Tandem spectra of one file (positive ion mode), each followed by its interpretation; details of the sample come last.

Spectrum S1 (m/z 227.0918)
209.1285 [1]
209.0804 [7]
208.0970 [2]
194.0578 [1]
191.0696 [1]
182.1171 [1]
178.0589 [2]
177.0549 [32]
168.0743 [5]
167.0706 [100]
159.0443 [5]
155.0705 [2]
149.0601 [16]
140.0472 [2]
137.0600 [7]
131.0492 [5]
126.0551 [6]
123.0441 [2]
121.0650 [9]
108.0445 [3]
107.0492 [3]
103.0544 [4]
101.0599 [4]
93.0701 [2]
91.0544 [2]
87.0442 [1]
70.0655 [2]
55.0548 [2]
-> C11H15O5+; most likely C11H14O5 as [M+H]+. No structure assigned. Retention time: 25 s.
Peak formulas, by exact mass: 209.0804 C11H13O4+ (H2O lost); 177.0549 C10H9O3+ (CH6O2 lost); 167.0706 C9H11O3+ (C2H4O2 lost); 159.0443 C10H7O2+ (CH8O3 lost); 149.0601 C9H9O2+ (C2H6O3 lost); 137.0600 C8H9O2+ (C3H6O3 lost); 131.0492 C9H7O+ (C2H8O4 lost); 121.0650 C8H9O+ (C3H6O4 lost); 101.0599 C5H9O2+ (C6H6O3 lost)

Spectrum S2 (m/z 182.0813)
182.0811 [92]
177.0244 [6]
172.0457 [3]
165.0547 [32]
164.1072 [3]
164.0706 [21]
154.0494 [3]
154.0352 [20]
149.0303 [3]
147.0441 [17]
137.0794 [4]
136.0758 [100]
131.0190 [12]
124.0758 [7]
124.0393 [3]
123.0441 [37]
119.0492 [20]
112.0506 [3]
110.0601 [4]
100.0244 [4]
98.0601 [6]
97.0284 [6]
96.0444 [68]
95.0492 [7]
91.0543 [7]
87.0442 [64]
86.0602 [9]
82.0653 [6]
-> Composition C9H12NO3+; not identified further. Retention time: 21 s.
Peak formulas, by exact mass: 182.0811 C9H12NO3+ precursor; 165.0547 C9H9O3+ (NH3 lost); 164.0706 C9H10NO2+ (H2O lost); 147.0441 C9H7O2+ (H2O + NH3 lost); 136.0758 C8H10NO+ (CH2O2 lost); 124.0758 C7H10NO+ (C2H2O2 lost); 123.0441 C7H7O2+ (C2H5NO lost); 119.0492 C8H7O+ (CH5NO2 lost); 110.0601 C6H8NO+ (C3H4O2 lost); 98.0601 C5H8NO+ (C4H4O2 lost); 97.0284 C5H5O2+ (C4H7NO lost); 96.0444 C5H6NO+ (C4H6O2 lost); 95.0492 C6H7O+ (C3H5NO2 lost); 91.0543 C7H7+ (C2H5NO3 lost); 87.0442 C4H7O2+ (C5H5NO lost); 86.0602 C4H8NO+ (C5H4O2 lost); 82.0653 C5H8N+ (C4H4O3 lost)

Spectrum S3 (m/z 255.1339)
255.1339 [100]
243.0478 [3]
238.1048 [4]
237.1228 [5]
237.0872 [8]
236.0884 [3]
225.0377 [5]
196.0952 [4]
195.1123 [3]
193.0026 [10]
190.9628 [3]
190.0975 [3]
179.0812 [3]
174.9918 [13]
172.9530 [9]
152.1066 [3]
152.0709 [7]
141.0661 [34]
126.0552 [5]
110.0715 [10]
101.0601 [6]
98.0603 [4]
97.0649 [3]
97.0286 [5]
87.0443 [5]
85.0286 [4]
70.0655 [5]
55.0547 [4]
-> Composition C12H19N2O4+; not identified further. This ion alone may not settle the call. Retention time: 21 s.
Peak formulas, by exact mass: 255.1339 C12H19N2O4+ precursor; 237.1228 C12H17N2O3+ (H2O lost); 195.1123 C10H15N2O2+ (C2H4O2 lost); 179.0812 C9H11N2O2+ (C3H8O2 lost); 152.1066 C9H14NO+ (C3H5NO3 lost); 152.0709 C8H10NO2+ (C4H9NO2 lost); 141.0661 C6H9N2O2+ (C6H10O2 lost); 126.0552 C6H8NO2+ (C6H11NO2 lost); 101.0601 C5H9O2+ (C7H10N2O2 lost); 98.0603 C5H8NO+ (C7H11NO3 lost); 97.0649 C6H9O+ (C6H10N2O3 lost); 97.0286 C5H5O2+ (C7H14N2O2 lost); 87.0443 C4H7O2+ (C8H12N2O2 lost); 85.0286 C4H5O2+ (C8H14N2O2 lost); 70.0655 C4H8N+ (C8H11NO4 lost); 55.0547 C4H7+

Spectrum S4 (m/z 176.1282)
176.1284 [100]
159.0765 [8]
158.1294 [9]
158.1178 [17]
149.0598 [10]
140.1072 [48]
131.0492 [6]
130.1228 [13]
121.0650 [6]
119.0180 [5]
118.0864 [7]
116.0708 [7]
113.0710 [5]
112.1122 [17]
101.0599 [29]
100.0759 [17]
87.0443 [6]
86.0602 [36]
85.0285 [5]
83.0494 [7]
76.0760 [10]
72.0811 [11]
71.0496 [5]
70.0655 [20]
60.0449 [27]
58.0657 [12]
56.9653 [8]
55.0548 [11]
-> C8H18NO3+; most likely C8H17NO3 as [M+H]+. No structure assigned. Retention time: 21 s.
Peak formulas, by exact mass: 176.1284 C8H18NO3+ precursor; 158.1178 C8H16NO2+ (H2O lost); 140.1072 C8H14NO+ (2 H2O lost); 130.1228 C7H16NO+ (CH2O2 lost); 118.0864 C5H12NO2+ (C3H6O lost); 116.0708 C5H10NO2+ (C3H8O lost); 112.1122 C7H14N+ (CH2O2 + H2O lost); 101.0599 C5H9O2+ (C3H9NO lost); 100.0759 C5H10NO+ (C3H8O2 lost); 87.0443 C4H7O2+ (C4H11NO lost); 86.0602 C4H8NO+ (C4H10O2 lost); 85.0285 C4H5O2+ (C4H13NO lost); 83.0494 C5H7O+ (C3H11NO2 lost); 76.0760 C3H10NO+ (C5H8O2 lost); 72.0811 C4H10N+ (C4H8O3 lost); 71.0496 C4H7O+ (C4H11NO2 lost); 70.0655 C4H8N+ (C4H10O3 lost); 60.0449 C2H6NO+ (C6H12O2 lost); 58.0657 C3H8N+ (C5H10O3 lost); 55.0548 C4H7+ (C4H11NO3 lost)

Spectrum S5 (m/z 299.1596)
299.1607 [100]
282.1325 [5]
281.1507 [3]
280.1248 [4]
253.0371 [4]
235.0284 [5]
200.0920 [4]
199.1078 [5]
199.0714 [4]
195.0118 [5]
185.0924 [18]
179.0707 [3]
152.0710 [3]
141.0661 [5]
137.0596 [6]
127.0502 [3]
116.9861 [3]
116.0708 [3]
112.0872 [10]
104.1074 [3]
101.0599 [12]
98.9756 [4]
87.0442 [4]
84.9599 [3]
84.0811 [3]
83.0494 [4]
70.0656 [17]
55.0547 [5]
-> Best ion formula, uncertain: C14H23N2O5+. This ion alone may not settle the call. Retention time: 22 s.
Peak formulas, by exact mass: 299.1607 C14H23N2O5+ precursor; 281.1507 C14H21N2O4+ (H2O lost); 200.0920 C9H14NO4+ (C5H9NO lost); 199.1078 C9H15N2O3+ (C5H8O2 lost); 199.0714 C8H11N2O4+ (C6H12O lost); 185.0924 C8H13N2O3+ (C6H10O2 lost); 179.0707 C10H11O3+ (C4H12N2O2 lost); 152.0710 C8H10NO2+ (C6H13NO3 lost); 141.0661 C6H9N2O2+ (C8H14O3 lost); 137.0596 C8H9O2+ (C6H14N2O3 lost); 127.0502 C5H7N2O2+ (C9H16O3 lost); 116.0708 C5H10NO2+ (C9H13NO3 lost); 104.1074 C5H14NO+ (C9H9NO4 lost); 101.0599 C5H9O2+ (C9H14N2O3 lost); 87.0442 C4H7O2+; 84.0811 C5H10N+; 83.0494 C5H7O+; 70.0656 C4H8N+; 55.0547 C4H7+

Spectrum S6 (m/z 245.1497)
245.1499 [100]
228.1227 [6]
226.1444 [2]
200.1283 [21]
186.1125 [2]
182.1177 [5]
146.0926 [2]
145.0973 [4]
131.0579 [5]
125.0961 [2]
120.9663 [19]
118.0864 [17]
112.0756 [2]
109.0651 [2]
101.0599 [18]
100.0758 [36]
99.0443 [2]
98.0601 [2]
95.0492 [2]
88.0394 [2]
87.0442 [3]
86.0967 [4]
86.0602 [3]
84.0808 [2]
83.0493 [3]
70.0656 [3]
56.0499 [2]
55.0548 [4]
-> Composition C11H21N2O4+; not identified further. Likely class: Carboxylic acids and derivatives. Retention time: 29 s.
Peak formulas, by exact mass: 245.1499 C11H21N2O4+ precursor; 228.1227 C11H18NO4+ (NH3 lost); 200.1283 C10H18NO3+ (CH3NO lost); 186.1125 C9H16NO3+ (C2H5NO lost); 182.1177 C10H16NO2+ (CH5NO2 lost); 145.0973 C6H13N2O2+ (C5H8O2 lost); 118.0864 C5H12NO2+ (C6H9NO2 lost); 112.0756 C6H10NO+ (C5H11NO3 lost); 109.0651 C7H9O+ (C4H12N2O3 lost); 101.0599 C5H9O2+ (C6H12N2O2 lost); 100.0758 C5H10NO+ (C6H11NO3 lost); 99.0443 C5H7O2+ (C6H14N2O2 lost); 98.0601 C5H8NO+ (C6H13NO3 lost); 95.0492 C6H7O+ (C5H14N2O3 lost); 88.0394 C3H6NO2+ (C8H15NO2 lost); 87.0442 C4H7O2+ (C7H14N2O2 lost); 86.0967 C5H12N+ (C6H9NO4 lost); 86.0602 C4H8NO+ (C7H13NO3 lost); 84.0808 C5H10N+ (C6H11NO4 lost); 83.0493 C5H7O+ (C6H14N2O3 lost); 70.0656 C4H8N+ (C7H13NO4 lost); 56.0499 C3H6N+ (C8H15NO4 lost); 55.0548 C4H7+ (C7H14N2O4 lost)

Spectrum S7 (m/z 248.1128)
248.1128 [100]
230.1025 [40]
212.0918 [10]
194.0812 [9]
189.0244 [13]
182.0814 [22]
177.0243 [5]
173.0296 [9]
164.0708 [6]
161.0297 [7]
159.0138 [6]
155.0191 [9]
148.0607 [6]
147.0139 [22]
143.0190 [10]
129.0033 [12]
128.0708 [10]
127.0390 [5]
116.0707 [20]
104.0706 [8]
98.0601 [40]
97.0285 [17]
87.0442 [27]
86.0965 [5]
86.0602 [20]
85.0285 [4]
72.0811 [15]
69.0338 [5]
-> Composition C10H18NO6+; not identified further. Likely class: Carboxylic acids and derivatives. Retention time: 19 s.
Peak formulas, by exact mass: 248.1128 C10H18NO6+ precursor; 230.1025 C10H16NO5+ (H2O lost); 212.0918 C10H14NO4+ (2 H2O lost); 194.0812 C10H12NO3+ (3 H2O lost); 182.0814 C9H12NO3+ (CH6O3 lost); 164.0708 C9H10NO2+ (CH8O4 lost); 148.0607 C5H10NO4+ (C5H8O2 lost); 128.0708 C6H10NO2+ (C4H8O4 lost); 127.0390 C6H7O3+ (C4H11NO3 lost); 116.0707 C5H10NO2+ (C5H8O4 lost); 104.0706 C4H10NO2+ (C6H8O4 lost); 98.0601 C5H8NO+ (C5H10O5 lost); 97.0285 C5H5O2+ (C5H13NO4 lost); 87.0442 C4H7O2+ (C6H11NO4 lost); 86.0965 C5H12N+ (C5H6O6 lost); 86.0602 C4H8NO+ (C6H10O5 lost); 85.0285 C4H5O2+ (C6H13NO4 lost); 72.0811 C4H10N+ (C6H8O6 lost); 69.0338 C4H5O+ (C6H13NO5 lost)

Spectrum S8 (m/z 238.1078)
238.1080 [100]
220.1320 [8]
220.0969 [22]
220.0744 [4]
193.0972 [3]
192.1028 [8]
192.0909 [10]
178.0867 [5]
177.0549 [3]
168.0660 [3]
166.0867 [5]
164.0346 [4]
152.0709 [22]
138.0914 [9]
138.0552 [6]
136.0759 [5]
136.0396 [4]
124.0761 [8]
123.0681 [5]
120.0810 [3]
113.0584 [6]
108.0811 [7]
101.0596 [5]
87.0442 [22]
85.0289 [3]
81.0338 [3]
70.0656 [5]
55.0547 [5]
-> Composition C12H16NO4+; not identified further. Retention time: 25 s.
Peak formulas, by exact mass: 238.1080 C12H16NO4+ precursor; 220.0969 C12H14NO3+ (H2O lost); 192.1028 C11H14NO2+ (CH2O2 lost); 178.0867 C10H12NO2+ (C2H4O2 lost); 177.0549 C10H9O3+ (C2H7NO lost); 168.0660 C8H10NO3+ (C4H6O lost); 166.0867 C9H12NO2+ (C3H4O2 lost); 164.0346 C8H6NO3+ (C4H10O lost); 152.0709 C8H10NO2+ (C4H6O2 lost); 138.0914 C8H12NO+ (C4H4O3 lost); 138.0552 C7H8NO2+ (C5H8O2 lost); 136.0759 C8H10NO+ (C4H6O3 lost); 136.0396 C7H6NO2+ (C5H10O2 lost); 124.0761 C7H10NO+ (C5H6O3 lost); 123.0681 C7H9NO+•; 120.0810 C8H10N+ (C4H6O4 lost); 108.0811 C7H10N+ (C5H6O4 lost); 101.0596 C5H9O2+ (C7H7NO2 lost); 87.0442 C4H7O2+ (C8H9NO2 lost); 85.0289 C4H5O2+ (C8H11NO2 lost); 81.0338 C5H5O+ (C7H11NO3 lost); 70.0656 C4H8N+ (C8H8O4 lost); 55.0547 C4H7+ (C8H9NO4 lost)

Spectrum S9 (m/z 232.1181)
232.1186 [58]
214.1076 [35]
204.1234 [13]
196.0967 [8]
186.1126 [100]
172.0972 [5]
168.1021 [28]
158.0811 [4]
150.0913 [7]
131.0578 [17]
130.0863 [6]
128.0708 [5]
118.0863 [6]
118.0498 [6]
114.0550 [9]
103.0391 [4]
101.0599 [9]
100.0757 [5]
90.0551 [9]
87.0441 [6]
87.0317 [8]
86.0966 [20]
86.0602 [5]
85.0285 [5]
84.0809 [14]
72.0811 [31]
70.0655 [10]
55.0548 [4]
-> Composition C10H18NO5+; not identified further. Retention time: 20 s.
Peak formulas, by exact mass: 232.1186 C10H18NO5+ precursor; 214.1076 C10H16NO4+ (H2O lost); 204.1234 C9H18NO4+ (CO lost); 196.0967 C10H14NO3+ (2 H2O lost); 186.1126 C9H16NO3+ (CH2O2 lost); 172.0972 C8H14NO3+ (C2H4O2 lost); 168.1021 C9H14NO2+ (CH2O2 + H2O lost); 158.0811 C7H12NO3+ (C3H6O2 lost); 150.0913 C9H12NO+ (CH6O4 lost); 130.0863 C6H12NO2+ (C4H6O3 lost); 128.0708 C6H10NO2+ (C4H8O3 lost); 118.0863 C5H12NO2+ (C5H6O3 lost); 118.0498 C4H8NO3+ (C6H10O2 lost); 114.0550 C5H8NO2+ (C5H10O3 lost); 103.0391 C4H7O3+ (C6H11NO2 lost); 101.0599 C5H9O2+ (C5H9NO3 lost); 100.0757 C5H10NO+ (C5H8O4 lost); 90.0551 C3H8NO2+ (C7H10O3 lost); 87.0441 C4H7O2+ (C6H11NO3 lost); 86.0966 C5H12N+ (C5H6O5 lost); 86.0602 C4H8NO+ (C6H10O4 lost); 85.0285 C4H5O2+ (C6H13NO3 lost); 84.0809 C5H10N+ (C5H8O5 lost); 72.0811 C4H10N+ (C6H8O5 lost); 70.0655 C4H8N+ (C6H10O5 lost); 55.0548 C4H7+ (C6H11NO5 lost)
Chance of each structure: CC(C)C(NCC(=O)C(O)C(O)CO)C(=O)O as [M+H-H2O]+ 0.08; CC(C)C(C(=O)O)N1CC(O)CC1C(=O)O as [M+H]+ 0.05; other 0.87

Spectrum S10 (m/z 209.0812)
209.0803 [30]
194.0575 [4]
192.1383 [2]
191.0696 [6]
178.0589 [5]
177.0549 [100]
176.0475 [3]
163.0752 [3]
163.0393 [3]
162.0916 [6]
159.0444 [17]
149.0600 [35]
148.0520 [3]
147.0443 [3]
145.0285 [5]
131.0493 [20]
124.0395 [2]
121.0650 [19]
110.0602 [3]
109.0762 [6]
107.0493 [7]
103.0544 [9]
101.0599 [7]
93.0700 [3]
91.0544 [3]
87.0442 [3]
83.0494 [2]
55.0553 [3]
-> Composition C11H13O4+; not identified further. Retention time: 23 s.
Peak formulas, by exact mass: 209.0803 C11H13O4+ precursor; 191.0696 C11H11O3+ (H2O lost); 177.0549 C10H9O3+ (CH4O lost); 159.0444 C10H7O2+ (CH6O2 lost); 149.0600 C9H9O2+ (C2H4O2 lost); 145.0285 C9H5O2+ (C2H8O2 lost); 131.0493 C9H7O+ (C2H6O3 lost); 121.0650 C8H9O+ (C3H4O3 lost); 107.0493 C7H7O+ (C4H6O3 lost); 103.0544 C8H7+ (C3H6O4 lost); 101.0599 C5H9O2+ (C6H4O2 lost)

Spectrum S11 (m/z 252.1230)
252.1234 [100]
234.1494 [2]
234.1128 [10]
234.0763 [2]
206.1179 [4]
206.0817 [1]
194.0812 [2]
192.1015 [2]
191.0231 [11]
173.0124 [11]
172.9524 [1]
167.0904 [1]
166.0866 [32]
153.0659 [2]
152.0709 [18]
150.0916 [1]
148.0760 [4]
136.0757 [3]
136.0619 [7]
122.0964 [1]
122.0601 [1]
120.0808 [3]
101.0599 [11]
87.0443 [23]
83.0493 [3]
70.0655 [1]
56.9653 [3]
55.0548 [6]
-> Composition C13H18NO4+; not identified further. Retention time: 26 s.
Peak formulas, by exact mass: 252.1234 C13H18NO4+ precursor; 234.1128 C13H16NO3+ (H2O lost); 206.1179 C12H16NO2+ (CH2O2 lost); 206.0817 C11H12NO3+ (C2H6O lost); 194.0812 C10H12NO3+ (C3H6O lost); 192.1015 C11H14NO2+ (C2H4O2 lost); 166.0866 C9H12NO2+ (C4H6O2 lost); 152.0709 C8H10NO2+ (C5H8O2 lost); 148.0760 C9H10NO+ (C4H8O3 lost); 136.0757 C8H10NO+ (C5H8O3 lost); 120.0808 C8H10N+ (C5H8O4 lost); 101.0599 C5H9O2+ (C8H9NO2 lost); 87.0443 C4H7O2+ (C9H11NO2 lost); 83.0493 C5H7O+ (C8H11NO3 lost); 55.0548 C4H7+ (C9H11NO4 lost)

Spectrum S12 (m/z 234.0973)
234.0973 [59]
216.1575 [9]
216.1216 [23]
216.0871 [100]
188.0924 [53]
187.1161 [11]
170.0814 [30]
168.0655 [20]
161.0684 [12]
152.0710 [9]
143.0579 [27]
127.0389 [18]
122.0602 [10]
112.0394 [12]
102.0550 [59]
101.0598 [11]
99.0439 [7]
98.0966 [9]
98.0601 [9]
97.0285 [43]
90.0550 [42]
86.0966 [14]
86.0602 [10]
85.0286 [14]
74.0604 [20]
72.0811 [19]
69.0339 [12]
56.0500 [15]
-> Composition C9H16NO6+; not identified further. Likely class: Carboxylic acids and derivatives. Retention time: 19 s.
Peak formulas, by exact mass: 234.0973 C9H16NO6+ precursor; 216.0871 C9H14NO5+ (H2O lost); 188.0924 C8H14NO4+ (CH2O2 lost); 170.0814 C8H12NO3+ (CH2O2 + H2O lost); 168.0655 C8H10NO3+ (CH6O3 lost); 152.0710 C8H10NO2+ (CH6O4 lost); 127.0389 C6H7O3+ (C3H9NO3 lost); 122.0602 C7H8NO+ (C2H8O5 lost); 112.0394 C5H6NO2+ (C4H10O4 lost); 102.0550 C4H8NO2+ (C5H8O4 lost); 101.0598 C5H9O2+ (C4H7NO4 lost); 99.0439 C5H7O2+ (C4H9NO4 lost); 98.0966 C6H12N+ (C3H4O6 lost); 98.0601 C5H8NO+ (C4H8O5 lost); 97.0285 C5H5O2+ (C4H11NO4 lost); 90.0550 C3H8NO2+ (C6H8O4 lost); 86.0966 C5H12N+ (C4H4O6 lost); 86.0602 C4H8NO+ (C5H8O5 lost); 85.0286 C4H5O2+ (C5H11NO4 lost); 74.0604 C3H8NO+ (C6H8O5 lost); 72.0811 C4H10N+ (C5H6O6 lost); 69.0339 C4H5O+ (C5H11NO5 lost); 56.0500 C3H6N+ (C6H10O6 lost)

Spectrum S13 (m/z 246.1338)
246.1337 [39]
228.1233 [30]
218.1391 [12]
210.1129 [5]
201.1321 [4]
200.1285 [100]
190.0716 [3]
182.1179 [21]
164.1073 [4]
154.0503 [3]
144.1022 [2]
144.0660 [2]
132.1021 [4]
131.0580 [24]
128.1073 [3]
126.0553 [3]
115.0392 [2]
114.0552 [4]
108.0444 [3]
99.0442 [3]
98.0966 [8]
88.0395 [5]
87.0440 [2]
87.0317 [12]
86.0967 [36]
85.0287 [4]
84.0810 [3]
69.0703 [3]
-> Composition C11H20NO5+; not identified further. Retention time: 23 s.
Peak formulas, by exact mass: 246.1337 C11H20NO5+ precursor; 228.1233 C11H18NO4+ (H2O lost); 218.1391 C10H20NO4+ (CO lost); 210.1129 C11H16NO3+ (2 H2O lost); 200.1285 C10H18NO3+ (CH2O2 lost); 182.1179 C10H16NO2+ (CH2O2 + H2O lost); 164.1073 C10H14NO+ (CH6O4 lost); 132.1021 C6H14NO2+ (C5H6O3 lost); 114.0552 C5H8NO2+ (C6H12O3 lost); 98.0966 C6H12N+ (C5H8O5 lost); 88.0395 C3H6NO2+ (C8H14O3 lost); 86.0967 C5H12N+ (C6H8O5 lost)

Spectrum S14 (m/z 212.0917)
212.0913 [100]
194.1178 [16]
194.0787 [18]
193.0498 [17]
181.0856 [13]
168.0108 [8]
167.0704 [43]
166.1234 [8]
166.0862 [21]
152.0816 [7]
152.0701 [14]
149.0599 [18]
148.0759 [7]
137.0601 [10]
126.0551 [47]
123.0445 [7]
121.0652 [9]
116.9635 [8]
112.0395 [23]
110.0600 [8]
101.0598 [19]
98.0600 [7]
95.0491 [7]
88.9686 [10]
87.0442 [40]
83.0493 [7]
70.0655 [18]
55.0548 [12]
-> C10H14NO4+; most likely C10H13NO4 as [M+H]+. No structure assigned. Retention time: 27 s.
Peak formulas, by exact mass: 212.0913 C10H14NO4+ precursor; 167.0704 C9H11O3+ (CH3NO lost); 166.0862 C9H12NO2+ (CH2O2 lost); 152.0701 C8H10NO2+ (C2H4O2 lost); 149.0599 C9H9O2+ (CH5NO2 lost); 148.0759 C9H10NO+ (CH2O2 + H2O lost); 137.0601 C8H9O2+ (C2H5NO2 lost); 126.0551 C6H8NO2+ (C4H6O2 lost); 123.0445 C7H7O2+ (C3H7NO2 lost); 121.0652 C8H9O+ (C2H5NO3 lost); 112.0395 C5H6NO2+ (C5H8O2 lost); 110.0600 C6H8NO+ (C4H6O3 lost); 101.0598 C5H9O2+ (C5H5NO2 lost); 98.0600 C5H8NO+ (C5H6O3 lost); 95.0491 C6H7O+ (C4H7NO3 lost); 87.0442 C4H7O2+ (C6H7NO2 lost); 83.0493 C5H7O+ (C5H7NO3 lost); 70.0655 C4H8N+ (C6H6O4 lost); 55.0548 C4H7+ (C6H7NO4 lost)
Chance of each structure for C10H13NO4 [M+H]+: methyldopa, CC(N)(Cc1ccc(O)c(O)c1)C(=O)O 0.17; Endostemonine A, Cc1c[nH]c(C(=O)OC(C)CC(=O)O)c1 0.03; other 0.80

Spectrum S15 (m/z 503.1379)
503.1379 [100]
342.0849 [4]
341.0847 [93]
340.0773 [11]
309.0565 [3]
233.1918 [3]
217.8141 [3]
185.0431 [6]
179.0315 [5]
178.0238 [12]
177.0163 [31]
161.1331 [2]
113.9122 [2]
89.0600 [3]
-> C19H28NaO14+; most likely C19H28O14 as [M+Na]+. No structure assigned. Retention time: 24 s.
Peak formulas, by exact mass: 503.1379 C19H28NaO14+ precursor; 341.0847 C13H18NaO9+ (C6H10O5 lost); 340.0773 C13H17NaO9+•; 185.0431 C6H10NaO5+; 179.0315 C7H8NaO4+; 178.0238 C7H7NaO4+•; 177.0163 C7H6NaO4+
Chance of each structure for C19H28O14 [M+Na]+: COc1cc(O)cc(OC2OC(CO)C(O)C(O)C2O)c1OC1OC(CO)C(O)C(O)C1O (in silico) 0.11; COc1c(OC2OC(CO)C(O)C(O)C2O)ccc(OC2OC(CO)C(O)C(O)C2O)c1O (in silico) 0.04; COc1cc(OC2OC(CO)C(O)C(O)C2O)cc(O)c1OC1OC(CO)C(O)C(O)C1O (in silico) 0.04; other 0.81

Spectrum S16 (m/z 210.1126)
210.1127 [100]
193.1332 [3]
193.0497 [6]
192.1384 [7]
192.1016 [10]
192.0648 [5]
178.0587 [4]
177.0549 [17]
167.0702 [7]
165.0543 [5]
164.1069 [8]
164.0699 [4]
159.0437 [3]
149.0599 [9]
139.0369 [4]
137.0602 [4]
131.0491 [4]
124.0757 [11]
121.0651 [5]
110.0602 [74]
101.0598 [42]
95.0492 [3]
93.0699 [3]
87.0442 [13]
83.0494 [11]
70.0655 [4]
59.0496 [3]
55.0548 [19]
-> Composition C11H16NO3+; not identified further. Retention time: 29 s.
Peak formulas, by exact mass: 210.1127 C11H16NO3+ precursor; 192.1016 C11H14NO2+ (H2O lost); 167.0702 C9H11O3+ (C2H5N lost); 165.0543 C9H9O3+ (C2H7N lost); 164.1069 C10H14NO+ (CH2O2 lost); 164.0699 C9H10NO2+ (C2H6O lost); 149.0599 C9H9O2+ (C2H7NO lost); 137.0602 C8H9O2+ (C3H7NO lost); 131.0491 C9H7O+ (C2H9NO2 lost); 124.0757 C7H10NO+ (C4H6O2 lost); 121.0651 C8H9O+ (C3H7NO2 lost); 110.0602 C6H8NO+ (C5H8O2 lost); 101.0598 C5H9O2+ (C6H7NO lost); 95.0492 C6H7O+ (C5H9NO2 lost); 93.0699 C7H9+ (C4H7NO3 lost); 87.0442 C4H7O2+ (C7H9NO lost); 83.0494 C5H7O+ (C6H9NO2 lost); 70.0655 C4H8N+ (C7H8O3 lost); 55.0548 C4H7+ (C7H9NO3 lost)

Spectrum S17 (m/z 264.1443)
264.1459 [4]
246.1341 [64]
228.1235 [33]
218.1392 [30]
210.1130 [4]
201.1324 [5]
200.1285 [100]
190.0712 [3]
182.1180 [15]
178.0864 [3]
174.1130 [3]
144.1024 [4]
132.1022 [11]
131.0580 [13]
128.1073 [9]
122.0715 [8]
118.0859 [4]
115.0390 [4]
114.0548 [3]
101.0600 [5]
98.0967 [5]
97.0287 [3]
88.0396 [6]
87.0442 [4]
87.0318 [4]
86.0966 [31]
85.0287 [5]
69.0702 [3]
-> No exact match. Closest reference: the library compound, CC(C)(C)C(N)C(=O)OCC(=O)C(O)C(O)C(O)CO ([M+H]+ 294.1547), shifted by -30.0106 (-CH2O). Ion C11H22NO6+, neutral C11H21NO6. The scaffold is a hypothesis. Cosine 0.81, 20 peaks. Retention time: 23 s.
Peak formulas, by exact mass: 264.1459 C11H22NO6+ precursor; 246.1341 C11H20NO5+ (H2O lost); 228.1235 C11H18NO4+ (2 H2O lost); 218.1392 C10H20NO4+ (CH2O2 lost); 210.1130 C11H16NO3+ (3 H2O lost); 200.1285 C10H18NO3+ (CH2O2 + H2O lost); 182.1180 C10H16NO2+ (CH6O4 lost); 144.1024 C7H14NO2+ (C4H8O4 lost); 132.1022 C6H14NO2+ (C5H8O4 lost); 128.1073 C7H14NO+ (C4H8O5 lost); 98.0967 C6H12N+ (C5H10O6 lost); 97.0287 C5H5O2+ (C6H17NO4 lost); 86.0966 C5H12N+ (C6H10O6 lost); 85.0287 C4H5O2+ (C7H17NO4 lost); 69.0702 C5H9+ (C6H13NO6 lost)

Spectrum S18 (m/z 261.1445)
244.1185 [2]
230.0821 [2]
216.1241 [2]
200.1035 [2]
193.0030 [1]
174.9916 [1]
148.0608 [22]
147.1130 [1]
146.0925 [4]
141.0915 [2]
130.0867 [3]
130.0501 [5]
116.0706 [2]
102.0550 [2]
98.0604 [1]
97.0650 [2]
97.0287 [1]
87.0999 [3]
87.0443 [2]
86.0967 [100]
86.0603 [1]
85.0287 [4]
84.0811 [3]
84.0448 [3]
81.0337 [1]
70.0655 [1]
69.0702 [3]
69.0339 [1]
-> C11H20N2O5, seen as [M+H]+. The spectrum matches Leu-Glu, C(N)(CC(C)C)C(=O)NC(CCC(=O)O)C(=O)O (MSI level 2). Regioisomers cannot be ruled out by MS2. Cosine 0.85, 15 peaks. Retention time: 23 s.
Peak formulas, by exact mass: 148.0608 C5H10NO4+ (C6H11NO lost); 147.1130 C6H15N2O2+ (C5H6O3 lost); 130.0867 C6H12NO2+ (C5H9NO3 lost); 130.0501 C5H8NO3+ (C6H13NO2 lost); 116.0706 C5H10NO2+ (C6H11NO3 lost); 102.0550 C4H8NO2+ (C7H13NO3 lost); 86.0967 C5H12N+ (C6H9NO5 lost); 85.0287 C4H5O2+ (C7H16N2O3 lost); 84.0811 C5H10N+ (C6H11NO5 lost); 84.0448 C4H6NO+ (C7H15NO4 lost); 70.0655 C4H8N+ (C7H13NO5 lost); 69.0702 C5H9+ (C6H12N2O5 lost)

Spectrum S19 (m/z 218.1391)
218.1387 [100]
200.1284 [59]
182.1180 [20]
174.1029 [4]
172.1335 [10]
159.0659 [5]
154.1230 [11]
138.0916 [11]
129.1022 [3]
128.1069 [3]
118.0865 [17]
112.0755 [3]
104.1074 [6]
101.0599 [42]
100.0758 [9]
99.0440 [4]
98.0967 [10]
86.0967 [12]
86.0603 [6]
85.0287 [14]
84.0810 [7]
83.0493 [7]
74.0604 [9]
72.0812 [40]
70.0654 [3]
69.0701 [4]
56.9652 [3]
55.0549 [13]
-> Composition C10H20NO4+; not identified further. Retention time: 24 s.
Peak formulas, by exact mass: 218.1387 C10H20NO4+ precursor; 200.1284 C10H18NO3+ (H2O lost); 182.1180 C10H16NO2+ (2 H2O lost); 172.1335 C9H18NO2+ (CH2O2 lost); 159.0659 C7H11O4+ (C3H9N lost); 154.1230 C9H16NO+ (CH2O2 + H2O lost); 138.0916 C8H12NO+ (C2H8O3 lost); 128.1069 C7H14NO+ (C3H6O3 lost); 118.0865 C5H12NO2+ (C5H8O2 lost); 112.0755 C6H10NO+ (C4H10O3 lost); 104.1074 C5H14NO+ (C5H6O3 lost); 101.0599 C5H9O2+ (C5H11NO2 lost); 100.0758 C5H10NO+ (C5H10O3 lost); 99.0440 C5H7O2+ (C5H13NO2 lost); 98.0967 C6H12N+ (C4H8O4 lost); 86.0967 C5H12N+ (C5H8O4 lost); 86.0603 C4H8NO+ (C6H12O3 lost); 85.0287 C4H5O2+ (C6H15NO2 lost); 84.0810 C5H10N+ (C5H10O4 lost); 83.0493 C5H7O+ (C5H13NO3 lost); 74.0604 C3H8NO+ (C7H12O3 lost); 72.0812 C4H10N+ (C6H10O4 lost); 70.0654 C4H8N+ (C6H12O4 lost); 69.0701 C5H9+ (C5H11NO4 lost); 55.0549 C4H7+ (C6H13NO4 lost)

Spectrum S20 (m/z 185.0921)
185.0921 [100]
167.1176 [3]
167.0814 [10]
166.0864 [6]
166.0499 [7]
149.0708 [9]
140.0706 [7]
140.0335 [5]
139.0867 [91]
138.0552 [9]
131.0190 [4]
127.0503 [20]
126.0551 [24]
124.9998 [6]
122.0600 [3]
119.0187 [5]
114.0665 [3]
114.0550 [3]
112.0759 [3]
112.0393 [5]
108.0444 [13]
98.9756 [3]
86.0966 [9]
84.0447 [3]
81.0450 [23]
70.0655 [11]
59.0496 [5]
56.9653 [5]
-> Composition C8H13N2O3+; not identified further. Retention time: 21 s.
Peak formulas, by exact mass: 185.0921 C8H13N2O3+ precursor; 167.0814 C8H11N2O2+ (H2O lost); 149.0708 C8H9N2O+ (2 H2O lost); 140.0706 C7H10NO2+ (CH3NO lost); 140.0335 C6H6NO3+ (C2H7N lost); 139.0867 C7H11N2O+ (CH2O2 lost); 138.0552 C7H8NO2+ (CH5NO lost); 127.0503 C5H7N2O2+ (C3H6O lost); 126.0551 C6H8NO2+ (C2H5NO lost); 112.0393 C5H6NO2+ (C3H7NO lost); 108.0444 C6H6NO+ (C2H7NO2 lost); 86.0966 C5H12N+ (C3HNO3 lost); 81.0450 C4H5N2+ (C4H8O3 lost); 70.0655 C4H8N+ (C4H5NO3 lost); 59.0496 C3H7O+ (C5H6N2O2 lost)

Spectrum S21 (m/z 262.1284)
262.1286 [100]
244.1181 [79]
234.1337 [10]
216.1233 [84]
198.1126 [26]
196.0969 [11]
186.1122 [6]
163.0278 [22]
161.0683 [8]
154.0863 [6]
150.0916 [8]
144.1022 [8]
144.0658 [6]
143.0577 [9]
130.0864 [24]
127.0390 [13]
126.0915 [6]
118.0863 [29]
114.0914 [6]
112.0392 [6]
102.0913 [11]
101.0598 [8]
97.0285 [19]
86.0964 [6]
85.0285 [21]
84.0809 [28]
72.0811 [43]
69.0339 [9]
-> Composition C11H20NO6+; not identified further. Likely class: Carboxylic acids and derivatives. Retention time: 20 s.
Peak formulas, by exact mass: 262.1286 C11H20NO6+ precursor; 244.1181 C11H18NO5+ (H2O lost); 234.1337 C10H20NO5+ (CO lost); 216.1233 C10H18NO4+ (CH2O2 lost); 198.1126 C10H16NO3+ (CH2O2 + H2O lost); 196.0969 C10H14NO3+ (CH6O3 lost); 186.1122 C9H16NO3+ (C2H4O3 lost); 154.0863 C8H12NO2+ (C3H8O4 lost); 150.0916 C9H12NO+ (C2H8O5 lost); 144.1022 C7H14NO2+ (C4H6O4 lost); 144.0658 C6H10NO3+ (C5H10O3 lost); 130.0864 C6H12NO2+ (C5H8O4 lost); 127.0390 C6H7O3+ (C5H13NO3 lost); 126.0915 C7H12NO+ (C4H8O5 lost); 118.0863 C5H12NO2+ (C6H8O4 lost); 114.0914 C6H12NO+ (C5H8O5 lost); 112.0392 C5H6NO2+ (C6H14O4 lost); 102.0913 C5H12NO+ (C6H8O5 lost); 101.0598 C5H9O2+ (C6H11NO4 lost); 97.0285 C5H5O2+ (C6H15NO4 lost); 86.0964 C5H12N+ (C6H8O6 lost); 85.0285 C4H5O2+ (C7H15NO4 lost); 84.0809 C5H10N+ (C6H10O6 lost); 72.0811 C4H10N+ (C7H10O6 lost); 69.0339 C4H5O+ (C7H15NO5 lost)
Chance of each structure for C11H21NO7 [M+H-H2O]+: N-(1-Deoxy-1-fructosyl)valine, CC(C)C(NCC1(O)OC(CO)C(O)C1O)C(=O)O 0.15; CC(C)C(NCC(=O)C(O)C(O)C(O)CO)C(=O)O 0.10; N-(1-deoxy-fructopyranos-1-yl)-valine betaine, CC(C)C(NCC1(O)OCC(O)C(O)C1O)C(=O)O 0.04; other 0.71

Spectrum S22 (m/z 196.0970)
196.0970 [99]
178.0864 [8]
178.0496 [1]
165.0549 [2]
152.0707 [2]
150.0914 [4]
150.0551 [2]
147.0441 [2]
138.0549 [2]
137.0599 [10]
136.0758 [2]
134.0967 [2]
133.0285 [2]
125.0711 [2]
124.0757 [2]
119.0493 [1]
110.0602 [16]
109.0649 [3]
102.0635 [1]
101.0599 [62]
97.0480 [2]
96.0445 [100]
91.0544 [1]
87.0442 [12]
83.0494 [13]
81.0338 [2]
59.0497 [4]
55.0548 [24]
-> Composition C10H14NO3+; not identified further. Retention time: 22 s.
Peak formulas, by exact mass: 196.0970 C10H14NO3+ precursor; 178.0864 C10H12NO2+ (H2O lost); 150.0914 C9H12NO+ (CH2O2 lost); 137.0599 C8H9O2+ (C2H5NO lost); 110.0602 C6H8NO+ (C4H6O2 lost); 101.0599 C5H9O2+ (C5H5NO lost); 96.0445 C5H6NO+ (C5H8O2 lost); 87.0442 C4H7O2+ (C6H7NO lost); 83.0494 C5H7O+ (C5H7NO2 lost); 59.0497 C3H7O+ (C7H7NO2 lost); 55.0548 C4H7+ (C6H7NO3 lost)
Chance of each structure for C10H13NO3 [M+H]+: 5-(4-oxo-1-pyridinyl)pentanoic acid, O=C(O)CCCCn1ccc(=O)cc1 0.07; O=C([O-])CCCC[n+]1cccc(O)c1 (in silico) 0.03; other 0.90

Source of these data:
Organism or sample type: Homo sapiens
Acquired on: Q Exactive
Swab type: S3
Extract: 90% methanol
Material: feces
Method: C18 RP-UHPLC Q Exactive positive
Dataset: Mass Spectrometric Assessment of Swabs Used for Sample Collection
Tags: Swab, metabolomics, GNPS, feces
MassIVE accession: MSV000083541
